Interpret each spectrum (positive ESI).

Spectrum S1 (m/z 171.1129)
84.080 : 45,
108.081 : 152,
125.107 : 999 [C7H13N2+ (loss of CH2O2)],
154.086 : 47 [C8H12NO2+ (loss of NH3)],
171.113 : 155 [precursor]
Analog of Levetiracetam acid (CCC(C(=O)O)N1CCCC1=O); mass difference -0.9840, +HN -O. 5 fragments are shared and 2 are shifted. Formula C8H14N2O2, [M+H]+. The scaffold is a hypothesis. tR 291 s.

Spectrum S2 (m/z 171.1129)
41.038 : 211 [C3H5+],
42.033 : 438 [C2H4N+],
43.017 : 99 [C2H3O+],
43.053 : 141,
44.037 : 139,
53.039 : 61 [C4H5+],
55.054 : 150 [C4H7+],
56.049 : 65 [C3H6N+],
57.057 : 999,
58.065 : 201 [C3H8N+],
67.052 : 67,
68.048 : 96,
80.049 : 139 [C5H6N+ (loss of C3H9NO2)],
81.069 : 97 [C6H9+ (loss of C2H6N2O2)],
84.081 : 140 [C5H10N+ (loss of C3H5NO2)],
85.076 : 60 [C4H9N2+ (loss of C4H6O2)],
94.064 : 101 [C6H8N+ (loss of C2H7NO2)],
108.080 : 291 [C7H10N+ (loss of CH5NO2)],
109.076 : 130 [C6H9N2+ (loss of C2H6O2)],
110.084 : 88,
111.092 : 66,
125.105 : 207
C8H15N2O2+; most likely C8H14N2O2 as [M+H]+. No structure assigned. (p = 0.95). tR 292 s.

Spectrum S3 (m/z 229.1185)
70.065 : 391 [C4H8N+],
86.096 : 47 [C5H12N+],
112.075 : 999 [C6H10NO+],
114.054 : 40 [C5H8NO2+],
116.070 : 299 [C5H10NO2+],
140.070 : 719 [C7H10NO2+ (loss of C3H7NO2)],
211.110 : 49,
229.118 : 74 [precursor]
C10H17N2O4+; most likely C10H16N2O4 as [M+H]+. No structure assigned. Class: Carboxylic acids and derivatives. (p = 0.98). tR 305 s.

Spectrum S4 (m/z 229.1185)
70.065 : 573 [C4H8N+],
86.096 : 46 [C5H12N+],
112.075 : 999 [C6H10NO+],
116.070 : 393 [C5H10NO2+],
127.085 : 50 [C6H11N2O+],
140.070 : 756 [C7H10NO2+ (loss of C3H7NO2)],
169.097 : 74 [C8H13N2O2+ (loss of C2H4O2)],
211.108 : 97 [C10H15N2O3+ (loss of H2O)],
229.118 : 111 [precursor]
C10H17N2O4+; most likely C10H16N2O4 as [M+H]+. No structure assigned. (p = 0.94). tR 309 s.
Structure candidates for C10H16N2O4 [M+H]+, most likely first: CC(=O)N1CCCC1C(=O)NC(C)C(=O)O (in silico), p=0.11 | none of these, p=0.89

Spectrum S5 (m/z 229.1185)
70.065 : 999 [C4H8N+],
86.095 : 57 [C5H12N+],
112.075 : 535 [C6H10NO+],
116.071 : 140 [C5H10NO2+],
140.070 : 43 [C7H10NO2+ (loss of C3H7NO2)]
C10H17N2O4+; most likely C10H16N2O4 as [M+H]+. No structure assigned. (p = 0.97). tR 309 s.
Structure candidates for C10H16N2O4 [M+H]+, most likely first: CC(=O)N1CCCC1C(=O)NC(C)C(=O)O (in silico), p=0.11 | none of these, p=0.89

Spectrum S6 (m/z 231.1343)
43.053 : 46,
55.017 : 50 [C3H3O+],
55.054 : 75 [C4H7+],
56.050 : 44 [C3H6N+],
72.080 : 414 [C4H10N+],
84.080 : 410 [C5H10N+],
86.060 : 460 [C4H8NO+],
86.097 : 102 [C5H12N+],
96.043 : 65,
100.039 : 201 [C4H6NO2+],
101.059 : 65 [C5H9O2+],
114.054 : 478 [C5H8NO2+],
114.088 : 55,
126.091 : 431 [C7H12NO+],
140.106 : 305 [C8H14NO+ (loss of C2H5NO3)],
168.101 : 999 [C9H14NO2+ (loss of CH5NO2)],
186.112 : 209 [C9H16NO3+ (loss of CH3NO)],
213.124 : 44
C10H19N2O4+; most likely C10H18N2O4 as [M+H]+. No structure assigned. Class: Carboxylic acids and derivatives. (p = 0.85). tR 311 s.

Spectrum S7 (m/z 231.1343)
41.038 : 158 [C3H5+],
43.054 : 470 [C3H7+],
44.013 : 305 [CH2NO+],
44.047 : 71,
55.017 : 425 [C3H3O+],
55.054 : 736 [C4H7+],
56.049 : 97 [C3H6N+],
58.064 : 93 [C3H8N+],
68.050 : 135 [C4H6N+],
70.066 : 87 [C4H8N+],
72.044 : 168 [C3H6NO+],
72.080 : 999 [C4H10N+],
73.063 : 90,
82.029 : 63 [C4H4NO+],
84.080 : 924 [C5H10N+],
86.060 : 639 [C4H8NO+],
98.060 : 92 [C5H8NO+],
100.040 : 97,
107.075 : 71,
120.072 : 60,
140.106 : 463 [C8H14NO+ (loss of C2H5NO3)],
155.085 : 114
C10H19N2O4+; most likely C10H18N2O4 as [M+H]+. No structure assigned. (p = 0.94). tR 312 s.
Structure candidates for C10H18N2O4 [M+H]+, most likely first: CC(C)C(NC(=O)CCCC(N)=O)C(=O)O (in silico), p=0.17 | none of these, p=0.83

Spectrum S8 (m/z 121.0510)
40.018 : 421 [C2H2N+ (loss of C3H3N3)],
52.018 : 170 [C3H2N+ (loss of C2H3N3)],
67.029 : 999 [C3H3N2+ (loss of C2H2N2)],
94.039 : 271 [C4H4N3+ (loss of HCN)]
Level 2: Purine | C5H4N4 | [M+H]+ | n1cncc2nc[nH]c12. tR 315 s.

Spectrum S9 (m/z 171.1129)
57.057 : 78,
108.080 : 121 [C7H10N+ (loss of CH5NO2)],
125.107 : 999 [C7H13N2+ (loss of CH2O2)],
154.087 : 52 [C8H12NO2+ (loss of NH3)],
171.113 : 217 [precursor]
C8H15N2O2+; most likely C8H14N2O2 as [M+H]+. No structure assigned. Class: Carboxylic acids and derivatives. (p = 0.88). tR 323 s.

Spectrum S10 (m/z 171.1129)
41.038 : 72 [C3H5+],
42.034 : 614 [C2H4N+],
44.049 : 63 [C2H6N+],
45.035 : 57,
55.055 : 60 [C4H7+],
56.049 : 172 [C3H6N+],
57.057 : 999,
58.065 : 471 [C3H8N+],
65.039 : 129 [C5H5+],
68.048 : 154,
70.066 : 155,
71.061 : 69 [C3H7N2+],
80.049 : 181 [C5H6N+ (loss of C3H9NO2)],
81.068 : 80,
84.080 : 83 [C5H10N+ (loss of C3H5NO2)],
95.059 : 133 [C5H7N2+ (loss of C3H8O2)],
108.081 : 417 [C7H10N+ (loss of CH5NO2)],
109.076 : 349 [C6H9N2+ (loss of C2H6O2)],
110.085 : 83,
111.053 : 78,
111.091 : 140 [C6H11N2+ (loss of C2H4O2)],
125.107 : 200 [C7H13N2+ (loss of CH2O2)]
C8H15N2O2+; most likely C8H14N2O2 as [M+H]+. No structure assigned. (p = 0.95). tR 323 s.

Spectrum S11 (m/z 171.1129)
57.057 : 15,
114.091 : 34 [C6H12NO+ (loss of C2H3NO)],
125.107 : 290 [C7H13N2+ (loss of CH2O2)],
126.091 : 110 [C7H12NO+ (loss of CH3NO)],
142.087 : 42 [C7H12NO2+ (loss of CH3N)],
153.102 : 37 [C8H13N2O+ (loss of H2O)],
154.086 : 43 [C8H12NO2+ (loss of NH3)],
171.113 : 999 [precursor]
Ion formula C8H15N2O2+; adduct and structure open. Class: Carboxylic acids and derivatives. (p = 1.00). tR 326 s.

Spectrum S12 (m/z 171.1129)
108.081 : 114 [C7H10N+ (loss of CH5NO2)],
125.107 : 999 [C7H13N2+ (loss of CH2O2)],
154.086 : 49 [C8H12NO2+ (loss of NH3)],
171.112 : 147 [precursor]
C8H15N2O2+; most likely C8H14N2O2 as [M+H]+. No structure assigned. (p = 0.89). tR 326 s.

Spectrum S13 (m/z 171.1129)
41.038 : 179 [C3H5+],
42.034 : 703 [C2H4N+],
43.018 : 72 [C2H3O+],
53.039 : 57 [C4H5+],
56.049 : 108 [C3H6N+],
57.057 : 999,
58.065 : 193 [C3H8N+],
65.038 : 113 [C5H5+],
67.041 : 66,
68.049 : 177 [C4H6N+],
70.065 : 80 [C4H8N+],
80.049 : 108 [C5H6N+ (loss of C3H9NO2)],
82.063 : 87,
84.080 : 187 [C5H10N+ (loss of C3H5NO2)],
89.039 : 43 [C7H5+ (loss of CH10N2O2)],
95.061 : 93,
97.041 : 65,
98.095 : 103,
108.081 : 253 [C7H10N+ (loss of CH5NO2)],
110.082 : 90,
111.054 : 108,
125.106 : 265
C8H15N2O2+; most likely C8H14N2O2 as [M+H]+. No structure assigned. (p = 0.95). tR 327 s.

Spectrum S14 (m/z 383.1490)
81.034 : 64 [C5H5O+],
104.052 : 325 [C4H10NS+],
138.054 : 52 [C7H8NO2+],
156.065 : 72 [C7H10NO3+],
168.064 : 211 [C8H10NO3+],
182.063 : 251 [C9H12NOS+],
193.133 : 84 [C11H17N2O+],
198.076 : 53 [C9H12NO4+],
212.075 : 227 [C6H14NO7+],
216.086 : 145 [C9H14NO5+],
221.094 : 81,
230.080 : 57 [C13H12NO3+],
233.094 : 112 [C9H17N2O3S+],
248.094 : 107 [C10H18NO4S+],
281.102 : 68 [C14H17O6+],
299.105 : 999 [C13H19N2O4S+ (loss of CH8O4)],
311.105 : 75 [C14H19N2O4S+ (loss of H8O4)],
329.116 : 299 [C14H21N2O5S+ (loss of 3 H2O)],
347.127 : 570 [C14H23N2O6S+ (loss of 2 H2O)],
365.137 : 66 [C14H25N2O7S+ (loss of H2O)]
C14H27N2O8S+; most likely C14H26N2O8S as [M+H]+. No structure assigned. (p = 0.97). tR 336 s.
Structure candidates for C14H26N2O8S [M+H]+, most likely first: CSCCC(NCC(=O)C(O)C(O)C(O)CO)C(=O)NC(C)C(=O)O (in silico), p=0.09 | CSCCC(NC(=O)C(C)NCC(=O)C(O)C(O)C(O)CO)C(=O)O (in silico), p=0.03 | none of these, p=0.88

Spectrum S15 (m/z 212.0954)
41.038 : 138 [C3H5+],
45.033 : 241 [C2H5O+],
46.064 : 51 [C2H8N+],
58.065 : 141 [C3H8N+],
59.049 : 102 [C3H7O+],
72.081 : 230 [C4H10N+],
88.075 : 31 [C4H10NO+],
89.059 : 72 [C4H9O2+],
90.091 : 376 [C4H12NO+],
123.011 : 436 [C3H7O3S+ (loss of C4H11NO)],
124.087 : 24,
168.068 : 161 [C5H14NO3S+ (loss of C2H4O)],
212.095 : 999 [precursor]
Ion formula C7H18NO4S+; adduct and structure open. Class: Organic sulfonic acids and derivatives. (p = 1.00). tR 341 s.
Structure candidates for C7H17NO4S [M+H]+, most likely first: C[N+](C)(CCO)CCCS(=O)(=O)[O-], p=0.30 | none of these, p=0.70

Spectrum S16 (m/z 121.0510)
52.018 : 33 [C3H2N+ (loss of C2H3N3)],
67.029 : 122 [C3H3N2+ (loss of C2H2N2)],
94.040 : 477 [C4H4N3+ (loss of HCN)],
121.051 : 999 [precursor]
Neutral formula C5H4N4 ([M+H]+); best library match Purine, SMILES n1cncc2nc[nH]c12. Isomers are not excluded. tR 345 s.

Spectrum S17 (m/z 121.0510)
40.018 : 439 [C2H2N+ (loss of C3H3N3)],
52.018 : 177 [C3H2N+ (loss of C2H3N3)],
67.029 : 999 [C3H3N2+ (loss of C2H2N2)],
94.040 : 230 [C4H4N3+ (loss of HCN)],
121.051 : 41 [precursor]
Putatively Purine (C5H4N4, [M+H]+): c1nc2cncnc2[nH]1. tR 345 s.

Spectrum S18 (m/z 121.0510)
40.018 : 361 [C2H2N+ (loss of C3H3N3)],
52.018 : 181 [C3H2N+ (loss of C2H3N3)],
67.029 : 999 [C3H3N2+ (loss of C2H2N2)],
94.040 : 235 [C4H4N3+ (loss of HCN)],
121.051 : 48 [precursor]
Purine, C5H4N4, [M+H]+, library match (level 2). SMILES c1ncc2nc[nH]c2n1. tR 349 s.

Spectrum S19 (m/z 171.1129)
41.038 : 144 [C3H5+],
42.034 : 461 [C2H4N+],
53.039 : 70 [C4H5+],
55.054 : 107 [C4H7+],
56.049 : 99 [C3H6N+],
57.057 : 999,
58.065 : 353 [C3H8N+],
67.054 : 102 [C5H7+],
68.049 : 249 [C4H6N+],
69.057 : 70,
80.050 : 72 [C5H6N+ (loss of C3H9NO2)],
82.066 : 116,
83.061 : 54,
84.080 : 73 [C5H10N+ (loss of C3H5NO2)],
85.076 : 52 [C4H9N2+ (loss of C4H6O2)],
93.057 : 204 [C6H7N+•],
94.063 : 123,
97.075 : 97 [C5H9N2+ (loss of C3H6O2)],
108.079 : 134,
111.092 : 97 [C6H11N2+ (loss of C2H4O2)],
125.106 : 163,
127.051 : 53
C8H15N2O2+; most likely C8H14N2O2 as [M+H]+. No structure assigned. (p = 0.95). tR 354 s.

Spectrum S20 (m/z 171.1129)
41.038 : 225 [C3H5+],
42.034 : 999 [C2H4N+],
53.039 : 119 [C4H5+],
56.049 : 204 [C3H6N+],
57.057 : 979,
58.066 : 81 [C3H8N+],
65.037 : 74,
67.054 : 74 [C5H7+],
68.048 : 103,
68.056 : 68,
69.070 : 73 [C5H9+],
70.066 : 185,
72.079 : 92,
77.039 : 92 [C6H5+ (loss of C2H10N2O2)],
80.048 : 93 [C5H6N+ (loss of C3H9NO2)],
84.080 : 116 [C5H10N+ (loss of C3H5NO2)],
93.055 : 121,
94.065 : 112 [C6H8N+ (loss of C2H7NO2)],
95.062 : 91,
108.083 : 189,
109.077 : 159,
111.091 : 71 [C6H11N2+ (loss of C2H4O2)]
C8H15N2O2+; most likely C8H14N2O2 as [M+H]+. No structure assigned. (p = 0.94). tR 357 s.

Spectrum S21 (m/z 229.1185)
43.054 : 75 [C3H7+],
44.048 : 43,
70.065 : 943 [C4H8N+],
82.065 : 43 [C5H8N+],
86.060 : 151 [C4H8NO+],
108.044 : 77 [C6H6NO+],
109.076 : 81 [C6H9N2+],
110.060 : 239 [C6H8NO+],
112.075 : 142 [C6H10NO+],
114.055 : 205 [C5H8NO2+],
116.071 : 235 [C5H10NO2+],
125.063 : 44,
127.087 : 217 [C6H11N2O+],
151.085 : 121 [C8H11N2O+ (loss of C2H6O3)],
152.068 : 41,
184.097 : 999 [C9H14NO3+ (loss of CH3NO)],
212.092 : 721 [C10H14NO4+ (loss of NH3)]
C10H17N2O4+; most likely C10H16N2O4 as [M+H]+. No structure assigned. (p = 0.97). tR 360 s.
Structure candidates for C10H16N2O4 [M+H]+, most likely first: NC(=O)CCCC(=O)N1CCCC1C(=O)O (in silico), p=0.21 | CC(CC(N)=O)C(=O)N1CCCC1C(=O)O, p=0.05 | none of these, p=0.74

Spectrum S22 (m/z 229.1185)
41.038 : 80 [C3H5+],
42.034 : 83 [C2H4N+],
43.018 : 46 [C2H3O+],
43.054 : 73 [C3H7+],
44.013 : 60 [CH2NO+],
55.018 : 43 [C3H3O+],
55.054 : 54 [C4H7+],
70.065 : 999 [C4H8N+],
82.065 : 207 [C5H8N+],
86.060 : 145 [C4H8NO+],
92.049 : 60 [C6H6N+],
97.077 : 62,
109.075 : 46,
110.059 : 113 [C6H8NO+],
114.056 : 86,
184.099 : 72
C10H17N2O4+; most likely C10H16N2O4 as [M+H]+. No structure assigned. (p = 0.96). tR 360 s.
Structure candidates for C10H16N2O4 [M+H]+, most likely first: NC(=O)CCCC(=O)N1CCCC1C(=O)O (in silico), p=0.19 | CC(CC(N)=O)C(=O)OC(=O)C1CCCN1, p=0.04 | CC(CC(N)=O)C(=O)N1CCCC1C(=O)O, p=0.03 | none of these, p=0.74

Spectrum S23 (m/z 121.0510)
40.018 : 444 [C2H2N+ (loss of C3H3N3)],
43.029 : 42,
52.018 : 232 [C3H2N+ (loss of C2H3N3)],
67.029 : 999 [C3H3N2+ (loss of C2H2N2)],
94.040 : 268 [C4H4N3+ (loss of HCN)],
121.051 : 64 [precursor]
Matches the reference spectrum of Purine. Formula C5H4N4, ion [M+H]+, structure c1ncc2nc[nH]c2n1. tR 376 s.

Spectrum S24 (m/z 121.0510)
40.018 : 360 [C2H2N+ (loss of C3H3N3)],
52.018 : 181 [C3H2N+ (loss of C2H3N3)],
67.029 : 999 [C3H3N2+ (loss of C2H2N2)],
94.040 : 259 [C4H4N3+ (loss of HCN)],
121.051 : 45 [precursor]
Level 2: Purine | C5H4N4 | [M+H]+ | c1ncc2nc[nH]c2n1. tR 379 s.

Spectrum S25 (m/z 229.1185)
70.064 : 97 [C4H8N+],
110.060 : 41 [C6H8NO+],
112.074 : 101 [C6H10NO+],
114.056 : 103 [C5H8NO2+],
116.070 : 217 [C5H10NO2+],
140.073 : 83,
152.069 : 51 [C8H10NO2+ (loss of C2H7NO2)],
169.097 : 152 [C8H13N2O2+ (loss of C2H4O2)],
184.096 : 109 [C9H14NO3+ (loss of CH3NO)],
211.106 : 80 [C10H15N2O3+ (loss of H2O)],
212.092 : 999 [C10H14NO4+ (loss of NH3)],
229.119 : 170 [precursor]
C10H17N2O4+; most likely C10H16N2O4 as [M+H]+. No structure assigned. Class: Carboxylic acids and derivatives. (p = 0.90). tR 379 s.

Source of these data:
Organism or sample type: Mus musculus
MS platform: Agilent 6545 series quadrupole
Time: day 9
Mouse group: A
Material: feces
Strain: C57BL/6
Title: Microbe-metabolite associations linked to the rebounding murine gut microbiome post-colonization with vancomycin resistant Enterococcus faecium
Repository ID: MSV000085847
